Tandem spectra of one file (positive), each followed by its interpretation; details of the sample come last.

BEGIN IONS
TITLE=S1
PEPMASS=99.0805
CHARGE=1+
81.0702 999 C6H9+ (H2O lost)
87.0043 408
99.0806 229 precursor
79.0546 226
83.0131 169
55.0548 136 C4H7+ (C2H4O lost)
97.0095 115
55.0185 103 C3H3O+ (C3H8 lost)
88.0043 102
72.0448 94
71.0496 73 C4H7O+ (C2H4 lost)
96.0094 65
82.0288 64
82.0734 57
58.0657 48
57.0341 48 C3H5O+ (C3H6 lost)
72.0814 38
82.0657 37
END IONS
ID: Composition C6H11O+; not identified further. Retention 838 s. Collision energy 30.

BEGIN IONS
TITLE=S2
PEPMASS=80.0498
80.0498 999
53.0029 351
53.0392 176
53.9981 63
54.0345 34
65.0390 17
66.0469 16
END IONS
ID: Unknown. Retention 840 s. Collision energy 30.

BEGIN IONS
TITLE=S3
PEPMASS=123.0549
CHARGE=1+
123.0550 999 precursor
80.0498 131 C5H6N+ (HNCO lost)
96.0445 70 C5H6NO+ (HCN lost)
95.0493 49
112.0392 16
106.0288 10 C6H4NO+ (NH3 lost)
81.0703 10
96.0808 7
81.0530 6
67.0546 5 C5H7+ (CN2O lost)
END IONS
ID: Composition C6H7N2O+; not identified further. Likely class: Pyridines and derivatives. Retention 842 s. Collision energy 30.

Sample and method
Sample origin: Homo sapiens
Sample: genotype: SIRT3 knockdown (shSIRT3); treatment: nicotinamide 10 mM for 6 h, then pyruvate deprivation; method: positive mode, HSS T3 reversed phase; material: colorectal cancer cells; time: 72 h pyruvate deprivation; strain: RKO
Dataset: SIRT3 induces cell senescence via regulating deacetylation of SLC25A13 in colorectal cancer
